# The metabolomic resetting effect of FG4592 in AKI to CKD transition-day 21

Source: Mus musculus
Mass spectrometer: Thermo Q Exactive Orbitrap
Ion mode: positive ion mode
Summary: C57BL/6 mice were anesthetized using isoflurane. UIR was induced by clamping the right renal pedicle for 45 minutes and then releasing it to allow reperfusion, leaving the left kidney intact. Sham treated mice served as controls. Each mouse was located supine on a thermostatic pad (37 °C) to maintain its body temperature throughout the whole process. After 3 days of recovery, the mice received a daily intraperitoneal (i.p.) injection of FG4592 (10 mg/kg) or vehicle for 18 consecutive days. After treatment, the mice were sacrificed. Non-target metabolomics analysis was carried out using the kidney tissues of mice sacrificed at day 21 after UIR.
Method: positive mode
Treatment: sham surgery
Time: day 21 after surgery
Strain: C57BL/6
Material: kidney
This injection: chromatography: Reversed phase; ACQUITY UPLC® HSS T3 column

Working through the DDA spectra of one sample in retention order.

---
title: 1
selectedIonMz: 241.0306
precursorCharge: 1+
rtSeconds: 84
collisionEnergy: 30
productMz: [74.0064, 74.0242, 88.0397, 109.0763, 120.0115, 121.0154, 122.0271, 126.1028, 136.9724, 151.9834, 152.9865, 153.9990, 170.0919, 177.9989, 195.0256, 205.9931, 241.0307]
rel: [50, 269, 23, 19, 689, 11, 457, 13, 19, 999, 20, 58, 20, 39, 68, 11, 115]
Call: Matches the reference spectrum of Cystine. Formula C6H12N2O4S2, ion [M+H]+, structure O=C(O)C(N)CSSCC(N)C(=O)O. Compound class: Organic acids and derivatives > Carboxylic acids and derivatives.
Peaks: m/z 241.0307 C6H13N2O4S2+ (precursor); m/z 195.0256 C5H11N2O2S2+ loss of CH2O2; m/z 177.9989 C5H8NO2S2+ loss of CH5NO2; m/z 153.9990 C3H8NO2S2+ loss of C3H5NO2; m/z 151.9834 C3H6NO2S2+ loss of C3H7NO2; m/z 136.9724 C3H5O2S2+ loss of C3H8N2O2; m/z 122.0271 C3H8NO2S+ loss of C3H5NO2S; m/z 120.0115 C3H6NO2S+ loss of C3H7NO2S; m/z 88.0397 C3H6NO2+ loss of C3H7NO2S2; m/z 74.0242 C2H4NO2+ loss of C4H9NO2S2; m/z 74.0064 C2H4NS+ loss of C4H9NO4S

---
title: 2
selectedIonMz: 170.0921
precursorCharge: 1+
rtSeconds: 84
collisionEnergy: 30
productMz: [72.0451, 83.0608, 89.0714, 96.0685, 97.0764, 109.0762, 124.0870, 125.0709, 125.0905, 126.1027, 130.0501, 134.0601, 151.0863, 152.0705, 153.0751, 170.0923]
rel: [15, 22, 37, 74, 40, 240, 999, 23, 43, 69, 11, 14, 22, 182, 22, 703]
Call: Level 2: 1-Methyl-L-histidine | C7H11N3O2 | [M+H]+ | Cn1cnc(CC(N)C(=O)O)c1 Ambiguous: 3-methylhistidine (Cn1cncc1CC(N)C(=O)O) fits too. Compound class: Organic acids and derivatives / Carboxylic acids and derivatives.
Peaks: m/z 170.0923 C7H12N3O2+ (precursor); m/z 125.0709 C6H9N2O+ loss of CH3NO; m/z 124.0870 C6H10N3+ loss of CH2O2; m/z 109.0762 C6H9N2+ loss of CH3NO2; m/z 97.0764 C5H9N2+ loss of C2H3NO2; m/z 89.0714 C3H9N2O+ loss of C4H3NO; m/z 83.0608 C4H7N2+ loss of C3H5NO2; m/z 72.0451 C3H6NO+ loss of C4H6N2O

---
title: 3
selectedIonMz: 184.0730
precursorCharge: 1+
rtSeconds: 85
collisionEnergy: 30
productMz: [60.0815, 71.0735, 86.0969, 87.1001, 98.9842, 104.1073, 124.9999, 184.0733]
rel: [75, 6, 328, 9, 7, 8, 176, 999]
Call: Level 2: Phosphocholine | C5H15NO4P | [M]+ | C[N+](C)(C)CCOP(=O)(O)O. Belongs to Organic nitrogen compounds > Organonitrogen compounds.
Peaks: m/z 184.0733 C5H15NO4P+ (precursor); m/z 124.9999 C2H6O4P+ loss of C3H9N; m/z 104.1073 C5H14NO+ choline; m/z 98.9842 H4O4P+ loss of C5H11N; m/z 86.0969 C5H12N+ loss of H3PO4; m/z 60.0815 C3H10N+ protonated trimethylamine

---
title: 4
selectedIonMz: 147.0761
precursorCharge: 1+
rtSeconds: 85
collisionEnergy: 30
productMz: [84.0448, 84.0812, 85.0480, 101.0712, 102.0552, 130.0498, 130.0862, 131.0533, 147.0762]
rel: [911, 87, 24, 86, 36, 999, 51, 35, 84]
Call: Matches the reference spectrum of Glutamine. Formula C5H10N2O3, ion [M+H]+, structure NC(CCC(=N)O)C(=O)O. Compound class: Organic acids and derivatives / Carboxylic acids and derivatives.
Peaks: m/z 147.0762 C5H11N2O3+ (precursor); m/z 130.0498 C5H8NO3+ loss of NH3; m/z 102.0552 C4H8NO2+ loss of CH3NO; m/z 101.0712 C4H9N2O+ loss of CH2O2; m/z 84.0448 C4H6NO+ loss of CH5NO2

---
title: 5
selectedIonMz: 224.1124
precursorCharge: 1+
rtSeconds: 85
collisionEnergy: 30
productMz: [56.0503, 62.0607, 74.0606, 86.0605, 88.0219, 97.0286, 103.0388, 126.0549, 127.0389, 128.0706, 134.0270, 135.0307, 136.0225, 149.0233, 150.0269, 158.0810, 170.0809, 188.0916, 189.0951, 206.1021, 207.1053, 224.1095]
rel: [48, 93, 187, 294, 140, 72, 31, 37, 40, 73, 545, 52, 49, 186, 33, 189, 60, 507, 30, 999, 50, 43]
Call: Ion C8H18NO6+, likely [M+H]+ of C8H17NO6; structure open. Class: Organooxygen compounds.
Peaks: m/z 206.1021 C8H16NO5+ loss of H2O; m/z 188.0916 C8H14NO4+ loss of 2 H2O; m/z 170.0809 C8H12NO3+ loss of 3 H2O; m/z 158.0810 C7H12NO3+ loss of CH6O3; m/z 128.0706 C6H10NO2+ loss of C2H8O4; m/z 97.0286 C5H5O2+ loss of C3H13NO4; m/z 86.0605 C4H8NO+ loss of C4H10O5; m/z 74.0606 C3H8NO+ loss of C5H10O5; m/z 62.0607 C2H8NO+ loss of C6H10O5; m/z 56.0503 C3H6N+ loss of C5H12O6
Possible structures for C8H17NO6 [M+H]+ (probability): O=CC(NCCO)C(O)C(O)C(O)CO (in silico): 0.12; 3-(2-hydroxyethylamino)-6-(hydroxymethyl)oxane-2,4,5-triol, OCCNC1C(O)OC(CO)C(O)C1O: 0.07; OCCNCC1OC(O)(CO)C(O)C1O: 0.04; none of these: 0.77

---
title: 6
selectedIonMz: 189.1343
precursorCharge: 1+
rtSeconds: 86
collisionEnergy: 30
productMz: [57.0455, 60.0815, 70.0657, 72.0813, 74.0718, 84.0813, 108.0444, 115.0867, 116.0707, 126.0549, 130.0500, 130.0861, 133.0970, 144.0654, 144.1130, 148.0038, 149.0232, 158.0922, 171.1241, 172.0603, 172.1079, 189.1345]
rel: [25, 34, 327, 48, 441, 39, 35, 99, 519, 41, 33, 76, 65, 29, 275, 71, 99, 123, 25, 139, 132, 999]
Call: Ion C7H17N4O2+, likely [M+H]+ of C7H16N4O2; structure open. Class: Carboxylic acids and derivatives.
Peaks: m/z 189.1345 C7H17N4O2+ (precursor); m/z 172.1079 C7H14N3O2+ loss of NH3; m/z 171.1241 C7H15N4O+ loss of H2O; m/z 158.0922 C6H12N3O2+ loss of CH5N; m/z 144.1130 C6H14N3O+ loss of CH3NO; m/z 133.0970 C5H13N2O2+ loss of C2H4N2; m/z 130.0861 C6H12NO2+ loss of CH5N3; m/z 116.0707 C5H10NO2+ loss of C2H7N3; m/z 115.0867 C5H11N2O+ loss of C2H6N2O; m/z 84.0813 C5H10N+ loss of C2H7N3O2; m/z 72.0813 C4H10N+ loss of C3H7N3O2; m/z 70.0657 C4H8N+ loss of C3H9N3O2; m/z 60.0815 C3H10N+ loss of C4H7N3O2; m/z 57.0455 C2H5N2+ loss of C5H12N2O2
Possible structures for C7H16N4O2 [M+H]+ (probability): Targinine, CNC(=N)NCCCC(N)C(=O)O: 0.49; none of these: 0.51

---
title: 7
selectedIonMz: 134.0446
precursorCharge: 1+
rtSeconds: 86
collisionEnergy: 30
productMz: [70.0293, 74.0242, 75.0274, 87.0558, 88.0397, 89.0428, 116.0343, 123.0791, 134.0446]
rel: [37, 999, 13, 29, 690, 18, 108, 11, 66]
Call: The ion is C4H8NO4+. Class: Carboxylic acids and derivatives.
Peaks: m/z 134.0446 C4H8NO4+ (precursor); m/z 116.0343 C4H6NO3+ loss of H2O; m/z 88.0397 C3H6NO2+ loss of CH2O2; m/z 74.0242 C2H4NO2+ loss of C2H4O2

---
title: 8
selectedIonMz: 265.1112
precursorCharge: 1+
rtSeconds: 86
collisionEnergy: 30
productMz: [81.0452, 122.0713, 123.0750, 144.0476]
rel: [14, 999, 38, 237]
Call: The ion is C12H17N4OS+. Class: Diazines.
Peaks: m/z 144.0476 C6H10NOS+ loss of C6H7N3; m/z 122.0713 C6H8N3+ loss of C6H9NOS

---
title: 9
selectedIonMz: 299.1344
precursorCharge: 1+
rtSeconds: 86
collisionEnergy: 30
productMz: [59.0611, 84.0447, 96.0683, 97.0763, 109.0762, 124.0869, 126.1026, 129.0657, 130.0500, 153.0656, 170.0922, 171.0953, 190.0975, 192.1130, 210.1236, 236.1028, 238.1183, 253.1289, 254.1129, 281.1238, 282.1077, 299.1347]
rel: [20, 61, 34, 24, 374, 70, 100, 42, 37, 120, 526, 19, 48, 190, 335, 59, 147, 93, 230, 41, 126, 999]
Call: Ion C12H19N4O5+, likely [M+H]+ of C12H18N4O5; structure open. Class: Carboxylic acids and derivatives.
Peaks: m/z 299.1347 C12H19N4O5+ (precursor); m/z 238.1183 C11H16N3O3+ loss of CH3NO2; m/z 236.1028 C11H14N3O3+ loss of CH5NO2; m/z 210.1236 C10H16N3O2+ loss of C2H3NO3; m/z 192.1130 C10H14N3O+ loss of C2H5NO4; m/z 190.0975 C10H12N3O+ loss of C2H7NO4; m/z 170.0922 C7H12N3O2+ loss of C5H7NO3; m/z 153.0656 C7H9N2O2+ loss of C5H10N2O3; m/z 130.0500 C5H8NO3+ loss of C7H11N3O2; m/z 129.0657 C5H9N2O2+ loss of C7H10N2O3; m/z 126.1026 C6H12N3+ loss of C6H7NO5; m/z 124.0869 C6H10N3+ loss of C6H9NO5; m/z 109.0762 C6H9N2+ loss of C6H10N2O5; m/z 97.0763 C5H9N2+; m/z 84.0447 C4H6NO+
Possible structures for C12H18N4O5 [M+H]+ (probability): Cn1cncc1CC(NC(=O)CCC(N)C(=O)O)C(=O)O (in silico): 0.15; none of these: 0.85

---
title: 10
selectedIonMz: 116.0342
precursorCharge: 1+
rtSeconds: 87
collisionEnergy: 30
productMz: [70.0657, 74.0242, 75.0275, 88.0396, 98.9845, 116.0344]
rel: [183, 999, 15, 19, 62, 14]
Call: The ion is C4H6NO3+.
Peaks: m/z 116.0344 C4H6NO3+ (precursor); m/z 74.0242 C2H4NO2+ loss of C2H2O
Possible structures for C4H5NO3 [M+H]+ (probability): 3-aminooxolane-2,5-dione, NC1CC(=O)OC1=O: 0.22; 4-oxoazetidine-2-carboxylic acid, O=C1CC(C(=O)O)N1: 0.05; none of these: 0.73

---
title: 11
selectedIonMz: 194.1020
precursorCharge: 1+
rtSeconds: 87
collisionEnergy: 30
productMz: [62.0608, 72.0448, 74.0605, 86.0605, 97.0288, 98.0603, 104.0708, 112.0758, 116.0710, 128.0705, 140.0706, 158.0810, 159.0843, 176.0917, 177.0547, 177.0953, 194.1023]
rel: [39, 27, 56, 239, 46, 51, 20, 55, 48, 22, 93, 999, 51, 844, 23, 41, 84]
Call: Ion C7H16NO5+, likely [M+H]+ of C7H15NO5; structure open. Class: Organooxygen compounds.
Peaks: m/z 194.1023 C7H16NO5+ (precursor); m/z 176.0917 C7H14NO4+ loss of H2O; m/z 158.0810 C7H12NO3+ loss of 2 H2O; m/z 140.0706 C7H10NO2+ loss of 3 H2O; m/z 116.0710 C5H10NO2+ loss of C2H6O3; m/z 112.0758 C6H10NO+ loss of CH6O4; m/z 98.0603 C5H8NO+ loss of C2H8O4; m/z 97.0288 C5H5O2+ loss of C2H11NO3; m/z 86.0605 C4H8NO+ loss of C3H8O4; m/z 74.0605 C3H8NO+ loss of C4H8O4
Possible structures for C7H15NO5 [M+H]+ (probability): 5-(ethylamino)oxane-2,3,4,6-tetrol, CCNC1C(O)OC(O)C(O)C1O: 0.05; 2-(ethylaminooxy)-3,4,5-trihydroxypentanal, CCNOC(C=O)C(O)C(O)CO: 0.04; N-Methylglucosamine, CNC(C=O)C(O)C(O)C(O)CO: 0.03; none of these: 0.88

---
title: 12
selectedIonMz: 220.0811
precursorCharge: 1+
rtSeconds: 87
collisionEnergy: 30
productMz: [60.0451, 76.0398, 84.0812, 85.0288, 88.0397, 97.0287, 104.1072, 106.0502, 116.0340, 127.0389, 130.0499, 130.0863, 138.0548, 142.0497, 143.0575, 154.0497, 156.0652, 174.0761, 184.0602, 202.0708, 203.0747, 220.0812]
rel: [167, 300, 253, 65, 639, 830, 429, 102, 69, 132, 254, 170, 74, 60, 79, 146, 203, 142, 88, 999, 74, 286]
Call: The ion is C8H14NO6+. Class: Carboxylic acids and derivatives.
Peaks: m/z 220.0812 C8H14NO6+ (precursor); m/z 202.0708 C8H12NO5+ loss of H2O; m/z 184.0602 C8H10NO4+ loss of 2 H2O; m/z 174.0761 C7H12NO4+ loss of CH2O2; m/z 156.0652 C7H10NO3+ loss of CH2O2 + H2O; m/z 154.0497 C7H8NO3+ loss of CH6O3; m/z 142.0497 C6H8NO3+ loss of C2H6O3; m/z 138.0548 C7H8NO2+ loss of CH6O4; m/z 130.0863 C6H12NO2+ loss of C2H2O4; m/z 130.0499 C5H8NO3+ loss of C3H6O3; m/z 127.0389 C6H7O3+ loss of C2H7NO3; m/z 116.0340 C4H6NO3+ loss of C4H8O3; m/z 106.0502 C3H8NO3+ loss of C5H6O3; m/z 104.1072 C5H14NO+ loss of C3O5; m/z 97.0287 C5H5O2+ loss of C3H9NO4; m/z 88.0397 C3H6NO2+ loss of C5H8O4; m/z 85.0288 C4H5O2+ loss of C4H9NO4; m/z 84.0812 C5H10N+ loss of C3H4O6; m/z 76.0398 C2H6NO2+ loss of C6H8O4; m/z 60.0451 C2H6NO+ loss of C6H8O5

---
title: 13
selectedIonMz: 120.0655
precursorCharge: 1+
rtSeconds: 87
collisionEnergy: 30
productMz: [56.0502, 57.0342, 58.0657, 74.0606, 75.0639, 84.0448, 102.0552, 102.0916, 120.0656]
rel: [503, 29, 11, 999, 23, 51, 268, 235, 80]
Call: The ion is C4H10NO3+. Class: Carboxylic acids and derivatives.
Peaks: m/z 120.0656 C4H10NO3+ (precursor); m/z 102.0552 C4H8NO2+ loss of H2O; m/z 84.0448 C4H6NO+ loss of 2 H2O; m/z 74.0606 C3H8NO+ loss of CH2O2; m/z 56.0502 C3H6N+ loss of CH2O2 + H2O

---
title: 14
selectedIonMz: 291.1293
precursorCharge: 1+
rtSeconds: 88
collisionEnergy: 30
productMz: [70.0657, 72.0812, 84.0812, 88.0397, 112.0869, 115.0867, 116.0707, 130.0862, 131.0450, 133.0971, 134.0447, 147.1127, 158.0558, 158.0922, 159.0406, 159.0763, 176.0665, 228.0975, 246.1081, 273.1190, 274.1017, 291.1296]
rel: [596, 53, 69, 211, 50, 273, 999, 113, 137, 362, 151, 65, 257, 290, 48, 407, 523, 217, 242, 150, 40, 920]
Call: C10H18N4O6, seen as [M+H]+. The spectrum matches Argininosuccinic acid, N=C(NCCCC(N)C(=O)O)NC(CC(=O)O)C(=O)O (MSI level 2). Compound class: Organic acids and derivatives / Carboxylic acids and derivatives.
Peaks: m/z 291.1296 C10H19N4O6+ (precursor); m/z 273.1190 C10H17N4O5+ loss of H2O; m/z 246.1081 C9H16N3O5+ loss of CH3NO; m/z 228.0975 C9H14N3O4+ loss of CH5NO2; m/z 176.0665 C5H10N3O4+ loss of C5H9NO2; m/z 159.0763 C6H11N2O3+ loss of C4H8N2O3; m/z 158.0558 C5H8N3O3+ loss of C5H11NO3; m/z 134.0447 C4H8NO4+ loss of C6H11N3O2; m/z 133.0971 C5H13N2O2+ loss of C5H6N2O4; m/z 131.0450 C4H7N2O3+ loss of C6H12N2O3; m/z 116.0707 C5H10NO2+ loss of C5H9N3O4; m/z 115.0867 C5H11N2O+ loss of C5H8N2O5; m/z 112.0869 C5H10N3+ loss of C5H9NO6; m/z 88.0397 C3H6NO2+; m/z 72.0812 C4H10N+; m/z 70.0657 C4H8N+

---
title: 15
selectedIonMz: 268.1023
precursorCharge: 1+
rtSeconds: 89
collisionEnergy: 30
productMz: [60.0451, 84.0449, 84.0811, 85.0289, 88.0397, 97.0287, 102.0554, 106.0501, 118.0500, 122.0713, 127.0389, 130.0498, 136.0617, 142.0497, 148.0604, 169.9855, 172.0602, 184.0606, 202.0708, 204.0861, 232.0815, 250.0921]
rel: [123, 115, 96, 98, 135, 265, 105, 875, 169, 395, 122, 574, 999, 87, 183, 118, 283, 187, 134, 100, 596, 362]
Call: Ion C9H18NO8+, likely [M+H]+ of C9H17NO8; structure open.
Peaks: m/z 250.0921 C9H16NO7+ loss of H2O; m/z 232.0815 C9H14NO6+ loss of 2 H2O; m/z 204.0861 C8H14NO5+ loss of CH2O2 + H2O; m/z 202.0708 C8H12NO5+ loss of CH6O3; m/z 184.0606 C8H10NO4+ loss of CH8O4; m/z 172.0602 C7H10NO4+ loss of C2H8O4; m/z 148.0604 C5H10NO4+ loss of C4H8O4; m/z 142.0497 C6H8NO3+ loss of C3H10O5; m/z 136.0617 C4H10NO4+ loss of C5H8O4; m/z 130.0498 C5H8NO3+ loss of C4H10O5; m/z 127.0389 C6H7O3+ loss of C3H11NO5; m/z 118.0500 C4H8NO3+ loss of C5H10O5; m/z 106.0501 C3H8NO3+ loss of C6H10O5; m/z 102.0554 C4H8NO2+ loss of C5H10O6; m/z 97.0287 C5H5O2+ loss of C4H13NO6; m/z 88.0397 C3H6NO2+ loss of C6H12O6; m/z 85.0289 C4H5O2+ loss of C5H13NO6; m/z 84.0811 C5H10N+ loss of C4H8O8; m/z 84.0449 C4H6NO+ loss of C5H12O7; m/z 60.0451 C2H6NO+

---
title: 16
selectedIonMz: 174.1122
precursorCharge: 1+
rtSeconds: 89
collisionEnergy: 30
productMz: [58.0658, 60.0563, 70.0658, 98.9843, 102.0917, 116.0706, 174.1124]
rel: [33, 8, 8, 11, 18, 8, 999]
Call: The ion is C8H16NO3+.
Peaks: m/z 174.1124 C8H16NO3+ (precursor); m/z 116.0706 C5H10NO2+ loss of C3H6O; m/z 102.0917 C5H12NO+ loss of C3H4O2; m/z 70.0658 C4H8N+ loss of C4H8O3; m/z 58.0658 C3H8N+ loss of C5H8O3

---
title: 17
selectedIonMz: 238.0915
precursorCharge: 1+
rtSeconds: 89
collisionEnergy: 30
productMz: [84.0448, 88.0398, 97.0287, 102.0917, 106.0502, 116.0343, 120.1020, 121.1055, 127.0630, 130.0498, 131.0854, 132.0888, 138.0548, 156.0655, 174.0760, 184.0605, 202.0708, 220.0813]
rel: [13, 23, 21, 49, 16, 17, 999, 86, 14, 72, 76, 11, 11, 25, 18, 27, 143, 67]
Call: The ion is C8H16NO7+.
Peaks: m/z 220.0813 C8H14NO6+ loss of H2O; m/z 202.0708 C8H12NO5+ loss of 2 H2O; m/z 130.0498 C5H8NO3+ loss of C3H8O4; m/z 120.1020 C5H14NO2+ loss of C3H2O5; m/z 102.0917 C5H12NO+ loss of C3H4O6

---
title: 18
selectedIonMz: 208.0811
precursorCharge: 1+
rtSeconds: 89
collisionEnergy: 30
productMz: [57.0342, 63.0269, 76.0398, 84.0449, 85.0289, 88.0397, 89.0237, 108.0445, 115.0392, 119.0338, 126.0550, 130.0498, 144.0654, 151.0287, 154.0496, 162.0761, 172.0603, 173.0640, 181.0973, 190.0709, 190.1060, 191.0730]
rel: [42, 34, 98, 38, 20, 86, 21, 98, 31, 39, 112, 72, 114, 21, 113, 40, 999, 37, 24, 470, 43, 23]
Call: Ion C7H14NO6+, likely [M+H]+ of C7H13NO6; structure open. Class: Carboxylic acids and derivatives.
Peaks: m/z 190.0709 C7H12NO5+ loss of H2O; m/z 172.0603 C7H10NO4+ loss of 2 H2O; m/z 162.0761 C6H12NO4+ loss of CH2O2; m/z 154.0496 C7H8NO3+ loss of 3 H2O; m/z 144.0654 C6H10NO3+ loss of CH2O2 + H2O; m/z 130.0498 C5H8NO3+ loss of C2H6O3; m/z 126.0550 C6H8NO2+ loss of CH6O4; m/z 108.0445 C6H6NO+ loss of CH8O5; m/z 88.0397 C3H6NO2+ loss of C4H8O4; m/z 76.0398 C2H6NO2+ loss of C5H8O4; m/z 57.0342 C3H5O+ loss of C4H9NO5

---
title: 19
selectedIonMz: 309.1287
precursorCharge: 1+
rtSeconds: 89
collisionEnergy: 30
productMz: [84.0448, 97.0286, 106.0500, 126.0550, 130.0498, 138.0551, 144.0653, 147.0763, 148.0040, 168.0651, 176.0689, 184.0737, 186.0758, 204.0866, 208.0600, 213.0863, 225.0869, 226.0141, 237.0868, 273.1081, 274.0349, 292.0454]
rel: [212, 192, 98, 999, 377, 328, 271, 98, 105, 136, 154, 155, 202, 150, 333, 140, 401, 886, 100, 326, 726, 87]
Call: Ion C11H21N2O8+, likely [M+H]+ of C11H20N2O8; structure open.
Peaks: m/z 273.1081 C11H17N2O6+ loss of 2 H2O; m/z 237.0868 C11H13N2O4+ loss of H8O4; m/z 225.0869 C10H13N2O4+ loss of CH8O4; m/z 208.0600 C10H10NO4+ loss of CH11NO4; m/z 204.0866 C8H14NO5+ loss of C3H7NO3; m/z 186.0758 C8H12NO4+ loss of C3H9NO4; m/z 184.0737 C9H12O4+•; m/z 168.0651 C8H10NO3+ loss of C3H11NO5; m/z 147.0763 C5H11N2O3+ loss of C6H10O5; m/z 144.0653 C6H10NO3+ loss of C5H11NO5; m/z 138.0551 C7H8NO2+ loss of C4H13NO6; m/z 130.0498 C5H8NO3+ loss of C6H13NO5; m/z 126.0550 C6H8NO2+ loss of C5H13NO6; m/z 106.0500 C3H8NO3+; m/z 97.0286 C5H5O2+; m/z 84.0448 C4H6NO+

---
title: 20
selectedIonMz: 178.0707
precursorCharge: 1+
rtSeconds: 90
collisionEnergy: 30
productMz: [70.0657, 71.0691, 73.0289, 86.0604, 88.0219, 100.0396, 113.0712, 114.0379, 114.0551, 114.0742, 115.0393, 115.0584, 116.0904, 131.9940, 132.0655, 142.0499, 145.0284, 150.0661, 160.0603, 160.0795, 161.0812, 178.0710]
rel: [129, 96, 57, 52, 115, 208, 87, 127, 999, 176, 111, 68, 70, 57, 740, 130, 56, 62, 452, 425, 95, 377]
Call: Ion C6H12NO5+, likely [M+H]+ of C6H11NO5; structure open. Class: Carboxylic acids and derivatives.
Peaks: m/z 178.0710 C6H12NO5+ (precursor); m/z 160.0603 C6H10NO4+ loss of H2O; m/z 142.0499 C6H8NO3+ loss of 2 H2O; m/z 132.0655 C5H10NO3+ loss of CH2O2; m/z 115.0393 C5H7O3+ loss of CH5NO2; m/z 114.0551 C5H8NO2+ loss of CH2O2 + H2O; m/z 100.0396 C4H6NO2+ loss of C2H6O3; m/z 86.0604 C4H8NO+ loss of C2H4O4; m/z 73.0289 C3H5O2+ loss of C3H7NO3; m/z 70.0657 C4H8N+ loss of C2H4O5

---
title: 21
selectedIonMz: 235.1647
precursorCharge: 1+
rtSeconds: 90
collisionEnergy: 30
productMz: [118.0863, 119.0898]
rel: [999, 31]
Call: The ion is C10H23N2O4+. Class: Carboxylic acids and derivatives.
Peaks: m/z 118.0863 C5H12NO2+ loss of C5H11NO2

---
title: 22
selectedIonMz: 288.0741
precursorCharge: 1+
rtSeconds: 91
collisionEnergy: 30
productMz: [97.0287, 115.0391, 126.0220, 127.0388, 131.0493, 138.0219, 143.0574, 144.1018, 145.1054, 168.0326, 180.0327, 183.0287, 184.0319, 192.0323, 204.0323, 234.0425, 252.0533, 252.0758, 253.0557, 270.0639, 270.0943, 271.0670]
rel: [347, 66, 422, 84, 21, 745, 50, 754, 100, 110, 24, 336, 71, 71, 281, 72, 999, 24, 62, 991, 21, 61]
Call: Ion C8H18NO8S+, likely [M+H]+ of C8H17NO8S; structure open.
Peaks: m/z 270.0639 C8H16NO7S+ loss of H2O; m/z 252.0533 C8H14NO6S+ loss of 2 H2O; m/z 204.0323 C7H10NO4S+ loss of CH8O4; m/z 192.0323 C6H10NO4S+ loss of C2H8O4; m/z 183.0287 C8H7O5+ loss of H11NO3S; m/z 168.0326 C4H10NO4S+ loss of C4H8O4; m/z 144.1018 C7H14NO2+ loss of CH4O6S; m/z 138.0219 C3H8NO3S+ loss of C5H10O5; m/z 127.0388 C6H7O3+ loss of C2H11NO5S; m/z 126.0220 C2H8NO3S+ loss of C6H10O5; m/z 115.0391 C5H7O3+ loss of C3H11NO5S; m/z 97.0287 C5H5O2+ loss of C3H13NO6S
Possible structures for C8H17NO8S [M+H]+ (probability): O=C(CNCCS(=O)(=O)O)C(O)C(O)C(O)CO: 0.24; none of these: 0.76

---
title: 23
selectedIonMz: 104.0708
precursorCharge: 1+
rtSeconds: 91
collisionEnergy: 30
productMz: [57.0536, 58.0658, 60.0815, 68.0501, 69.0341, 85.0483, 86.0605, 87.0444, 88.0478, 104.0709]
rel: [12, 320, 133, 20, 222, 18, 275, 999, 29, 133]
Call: [M+H]+ of gamma-Aminobutyric acid (C4H9NO2); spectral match. OC(=O)CCCN The spectrum does not separate it from 3-aminoisobutanoic acid (CC(CN)C(=O)O). Class: Organic acids and derivatives / Carboxylic acids and derivatives.
Peaks: m/z 104.0709 C4H10NO2+ (precursor); m/z 87.0444 C4H7O2+ loss of NH3; m/z 86.0605 C4H8NO+ loss of H2O; m/z 69.0341 C4H5O+ loss of H2O + NH3; m/z 68.0501 C4H6N+ loss of 2 H2O; m/z 60.0815 C3H10N+ loss of CO2

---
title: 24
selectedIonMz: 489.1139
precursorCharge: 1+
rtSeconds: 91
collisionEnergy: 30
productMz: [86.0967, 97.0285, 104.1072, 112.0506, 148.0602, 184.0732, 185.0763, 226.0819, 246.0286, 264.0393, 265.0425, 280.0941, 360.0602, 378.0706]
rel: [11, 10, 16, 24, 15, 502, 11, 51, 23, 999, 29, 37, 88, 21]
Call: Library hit: Citicoline; C14H26N4O11P2; [M+H]+; C[N+](C)(C)CCOP(=O)([O-])OP(=O)(O)OCC1OC(n2ccc(N)nc2=O)C(O)C1O. Belongs to Nucleosides, nucleotides, and analogues > Pyrimidine nucleotides.
Peaks: m/z 360.0602 C12H15N3O8P+ loss of C2H12NO3P; m/z 226.0819 C9H12N3O4+; m/z 184.0732 C5H15NO4P+ phosphocholine head group; m/z 112.0506 C4H6N3O+; m/z 104.1072 C5H14NO+ choline; m/z 97.0285 C5H5O2+; m/z 86.0967 C5H12N+

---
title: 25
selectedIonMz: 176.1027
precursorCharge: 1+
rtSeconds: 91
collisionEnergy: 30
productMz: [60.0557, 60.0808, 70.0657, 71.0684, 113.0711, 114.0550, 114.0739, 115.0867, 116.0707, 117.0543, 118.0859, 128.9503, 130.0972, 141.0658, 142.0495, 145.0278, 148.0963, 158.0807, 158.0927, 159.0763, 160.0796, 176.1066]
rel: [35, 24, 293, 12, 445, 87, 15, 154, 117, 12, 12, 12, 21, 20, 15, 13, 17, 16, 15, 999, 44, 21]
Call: Citrulline, C6H13N3O3, [M+H]+, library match (level 2). SMILES NC(CCCNC(N)=O)C(=O)O. Class: Organic acids and derivatives > Carboxylic acids and derivatives.
Peaks: m/z 159.0763 C6H11N2O3+ loss of NH3; m/z 141.0658 C6H9N2O2+ loss of H2O + NH3; m/z 116.0707 C5H10NO2+ loss of CH4N2O; m/z 115.0867 C5H11N2O+ loss of CH3NO2; m/z 114.0550 C5H8NO2+ loss of CH6N2O; m/z 113.0711 C5H9N2O+ loss of CH5NO2; m/z 70.0657 C4H8N+ loss of C2H6N2O3
